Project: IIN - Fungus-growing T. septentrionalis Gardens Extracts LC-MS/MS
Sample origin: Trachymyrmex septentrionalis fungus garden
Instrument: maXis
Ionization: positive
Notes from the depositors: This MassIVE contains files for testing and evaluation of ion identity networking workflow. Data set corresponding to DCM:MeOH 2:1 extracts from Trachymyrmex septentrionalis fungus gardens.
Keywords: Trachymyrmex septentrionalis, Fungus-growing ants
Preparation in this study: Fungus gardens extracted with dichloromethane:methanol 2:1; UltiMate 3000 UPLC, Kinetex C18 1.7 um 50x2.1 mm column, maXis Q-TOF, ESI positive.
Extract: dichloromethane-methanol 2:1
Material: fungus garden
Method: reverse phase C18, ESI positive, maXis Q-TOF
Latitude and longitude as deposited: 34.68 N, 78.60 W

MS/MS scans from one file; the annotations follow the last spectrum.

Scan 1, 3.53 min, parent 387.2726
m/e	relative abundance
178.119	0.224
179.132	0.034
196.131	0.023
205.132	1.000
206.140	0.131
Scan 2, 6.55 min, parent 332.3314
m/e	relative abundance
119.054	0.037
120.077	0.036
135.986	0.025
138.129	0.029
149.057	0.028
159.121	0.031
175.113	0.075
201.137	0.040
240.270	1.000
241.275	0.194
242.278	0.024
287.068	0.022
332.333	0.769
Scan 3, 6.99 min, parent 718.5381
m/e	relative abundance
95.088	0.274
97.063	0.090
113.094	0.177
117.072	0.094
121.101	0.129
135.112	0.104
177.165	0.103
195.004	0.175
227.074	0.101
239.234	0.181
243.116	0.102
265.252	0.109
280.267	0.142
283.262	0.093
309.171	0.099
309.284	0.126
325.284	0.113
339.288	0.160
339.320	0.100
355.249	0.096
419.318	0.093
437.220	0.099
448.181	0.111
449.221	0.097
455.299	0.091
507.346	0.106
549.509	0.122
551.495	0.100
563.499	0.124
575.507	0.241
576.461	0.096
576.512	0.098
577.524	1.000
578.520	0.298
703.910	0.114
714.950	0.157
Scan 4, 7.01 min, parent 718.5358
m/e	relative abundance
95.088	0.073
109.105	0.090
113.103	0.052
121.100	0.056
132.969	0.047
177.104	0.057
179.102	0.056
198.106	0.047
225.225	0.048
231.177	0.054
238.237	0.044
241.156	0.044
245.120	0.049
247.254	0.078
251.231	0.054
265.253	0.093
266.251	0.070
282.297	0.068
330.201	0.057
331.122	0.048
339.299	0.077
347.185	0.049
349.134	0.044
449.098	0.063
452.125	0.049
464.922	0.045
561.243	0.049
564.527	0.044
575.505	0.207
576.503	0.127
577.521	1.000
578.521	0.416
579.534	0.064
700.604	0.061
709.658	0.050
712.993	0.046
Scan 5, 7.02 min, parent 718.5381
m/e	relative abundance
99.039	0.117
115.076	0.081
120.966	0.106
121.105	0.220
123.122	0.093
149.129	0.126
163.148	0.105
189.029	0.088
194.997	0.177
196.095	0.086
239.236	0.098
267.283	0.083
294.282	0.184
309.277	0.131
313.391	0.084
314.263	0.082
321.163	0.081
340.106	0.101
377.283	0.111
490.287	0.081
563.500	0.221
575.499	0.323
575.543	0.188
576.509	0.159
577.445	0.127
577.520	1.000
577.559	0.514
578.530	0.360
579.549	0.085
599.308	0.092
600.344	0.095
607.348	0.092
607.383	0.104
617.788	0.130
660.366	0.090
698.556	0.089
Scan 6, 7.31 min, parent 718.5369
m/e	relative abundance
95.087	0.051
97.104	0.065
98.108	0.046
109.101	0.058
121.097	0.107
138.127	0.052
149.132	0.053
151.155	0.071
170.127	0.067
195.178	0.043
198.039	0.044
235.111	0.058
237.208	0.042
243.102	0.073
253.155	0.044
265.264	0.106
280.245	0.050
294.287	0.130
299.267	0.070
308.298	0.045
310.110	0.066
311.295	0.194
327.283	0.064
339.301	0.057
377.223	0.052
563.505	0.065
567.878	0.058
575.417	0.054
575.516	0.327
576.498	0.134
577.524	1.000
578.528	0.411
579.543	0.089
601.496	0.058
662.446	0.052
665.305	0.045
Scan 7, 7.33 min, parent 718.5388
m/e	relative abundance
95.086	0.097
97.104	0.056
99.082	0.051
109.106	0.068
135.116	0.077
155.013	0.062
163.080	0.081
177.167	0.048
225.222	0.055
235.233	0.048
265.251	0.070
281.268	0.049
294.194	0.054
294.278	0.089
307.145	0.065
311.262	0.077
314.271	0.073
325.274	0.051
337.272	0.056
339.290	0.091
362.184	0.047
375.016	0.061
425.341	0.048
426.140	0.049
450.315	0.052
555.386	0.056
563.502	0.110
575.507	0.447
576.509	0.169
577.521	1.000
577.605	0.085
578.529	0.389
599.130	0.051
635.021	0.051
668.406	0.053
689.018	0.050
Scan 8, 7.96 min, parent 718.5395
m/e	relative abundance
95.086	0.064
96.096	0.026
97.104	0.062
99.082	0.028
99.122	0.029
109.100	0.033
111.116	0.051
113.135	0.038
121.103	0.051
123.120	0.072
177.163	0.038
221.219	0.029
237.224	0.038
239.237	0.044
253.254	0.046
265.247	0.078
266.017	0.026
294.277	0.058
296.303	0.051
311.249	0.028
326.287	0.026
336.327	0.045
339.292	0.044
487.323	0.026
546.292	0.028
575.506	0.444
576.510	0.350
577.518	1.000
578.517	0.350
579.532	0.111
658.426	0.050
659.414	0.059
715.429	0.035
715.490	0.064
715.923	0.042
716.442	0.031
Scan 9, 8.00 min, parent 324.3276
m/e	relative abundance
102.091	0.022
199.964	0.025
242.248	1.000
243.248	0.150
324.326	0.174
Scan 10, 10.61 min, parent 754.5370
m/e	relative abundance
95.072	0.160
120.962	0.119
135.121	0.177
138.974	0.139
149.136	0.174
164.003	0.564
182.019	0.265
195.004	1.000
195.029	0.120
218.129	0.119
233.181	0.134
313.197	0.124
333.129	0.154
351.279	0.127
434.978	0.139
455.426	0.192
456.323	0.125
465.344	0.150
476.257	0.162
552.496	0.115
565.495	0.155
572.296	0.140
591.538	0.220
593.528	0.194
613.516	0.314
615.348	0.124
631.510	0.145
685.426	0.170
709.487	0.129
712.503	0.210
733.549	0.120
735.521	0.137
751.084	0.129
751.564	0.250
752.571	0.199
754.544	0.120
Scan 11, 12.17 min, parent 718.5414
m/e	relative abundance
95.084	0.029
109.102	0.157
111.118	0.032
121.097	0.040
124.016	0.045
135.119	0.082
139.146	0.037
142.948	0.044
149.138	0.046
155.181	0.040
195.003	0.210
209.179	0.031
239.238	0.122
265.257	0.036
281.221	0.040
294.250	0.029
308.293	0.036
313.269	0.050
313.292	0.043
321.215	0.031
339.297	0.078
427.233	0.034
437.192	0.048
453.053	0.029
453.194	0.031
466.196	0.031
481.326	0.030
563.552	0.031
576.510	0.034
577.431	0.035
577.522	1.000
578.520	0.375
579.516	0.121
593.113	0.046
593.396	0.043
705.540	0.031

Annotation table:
1 (387.2726): The ion is C20H36N4NaO2+.
2 (332.3314): [M]+ of C23H42N: Benzyl-dimethyl-tetradecylammonium, CCCCCCCCCCCCCC[N+](C)(C)Cc1ccccc1, or an isomer much like it. Likely class: Benzene and substituted derivatives.
Annotated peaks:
332.333 C23H42N+ precursor
240.270 C16H34N+
Structure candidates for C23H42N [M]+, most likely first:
0.91 Benzyl-dimethyl-tetradecylammonium, CCCCCCCCCCCCCC[N+](C)(C)Cc1ccccc1
0.09 something else
3 (718.5381): [M+H]+ of PE 34:1, C39H76NO8P (rule-based lipid annotation). Sum composition; the individual chains are not resolved.
Annotated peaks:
575.507 C37H67O4+
507.346 C26H52O7P+
355.249 C20H35O5+
339.288 C21H39O3+
309.171 C17H25O5+
283.262 C18H35O2+
265.252 C18H33O+
195.004 C5H8O6P+
177.165 C13H21+
121.101 C9H13+
4 (718.5358): phosphatidylethanolamine; PE 34:1; C39H76NO8P; [M+H]+. Only the total of carbons and double bonds is known.
Annotated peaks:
579.534 C37H71O4+
577.521 C37H69O4+
575.505 C37H67O4+
330.201 C13H33NO6P+
265.253 C18H33O+
241.156 C10H26O4P+
132.969 C3H2O4P+
121.100 C9H13+
5 (718.5381): phosphatidylethanolamine; PE 34:1; C39H76NO8P; [M+H]+. Sum composition; the individual chains are not resolved.
Annotated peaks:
578.530 C33H73NO4P+
577.559 C38H73O3+
577.520 C37H69O4+
576.509 C33H71NO4P+
575.543 C38H71O3+
563.500 C36H67O4+
309.277 C20H37O2+
239.236 C16H31O+
196.095 C10H14NO3+
189.029 C7H10O4P+
163.148 C12H19+
115.076 C6H11O2+
6 (718.5369): Lipid: PE 34:1 (C39H76NO8P, [M+H]+). Sum composition; the individual chains are not resolved.
Annotated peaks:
601.496 C35H70O5P+
577.524 C37H69O4+
576.498 C36H66NO4+
575.516 C34H72O4P+
563.505 C36H67O4+
377.223 C22H34O3P+
311.295 C20H39O2+
253.155 C11H26O4P+
243.102 C15H15O3+
198.039 C8H8NO5+
149.132 C11H17+
138.127 C9H16N+
109.101 C8H13+
95.087 C7H11+
7 (718.5388): Lipid: PE 34:1 (C39H76NO8P, [M+H]+). Sum composition; the individual chains are not resolved.
Annotated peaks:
578.529 C33H73NO4P+
577.521 C37H69O4+
575.507 C37H67O4+
563.502 C36H67O4+
425.341 C22H50O5P+
339.290 C21H39O3+
337.272 C21H37O3+
325.274 C20H37O3+
314.271 C18H36NO3+
294.278 C19H36NO+
265.251 C18H33O+
225.222 C15H29O+
135.116 C10H15+
99.082 C6H11O+
95.086 C7H11+
8 (718.5395): [M+H]+ of PE 34:1, C39H76NO8P (rule-based lipid annotation).
Annotated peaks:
579.532 C37H71O4+
578.517 C36H68NO4+
577.518 C37H69O4+
576.510 C33H71NO4P+
575.506 C37H67O4+
336.327 C22H42NO+
294.277 C19H36NO+
253.254 C17H33O+
239.237 C16H31O+
111.116 C8H15+
95.086 C7H11+
9 (324.3276): Likely formula C21H41NO ([M+H]+, ion C21H42NO+).
Annotated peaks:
324.326 C21H42NO+ precursor
242.248 C15H32NO+
Structure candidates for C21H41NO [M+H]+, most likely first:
0.10 CCCCCCCCCCCCCCC(=O)NC1CCCCC1 (in silico)
0.90 something else
10 (754.5370): phosphatidylethanolamine; PE 37:4; C42H76NO8P; [M+H]+. Only the total of carbons and double bonds is known.
Annotated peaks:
754.544 C42H77NO8P+ precursor
613.516 C40H69O4+
552.496 C34H66NO4+
456.323 C25H47NO4P+
455.426 C32H55O+
313.197 C24H25+
195.029 C9H7O5+
195.004 C5H8O6P+
11 (718.5414): Fragments are those of a phosphatidylethanolamine. Mass fits PE 34:1, C39H76NO8P, as [M+H]+.
Annotated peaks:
577.522 C37H69O4+
239.238 C16H31O+
155.181 C11H23+
124.016 C2H7NO3P+
109.102 C8H13+
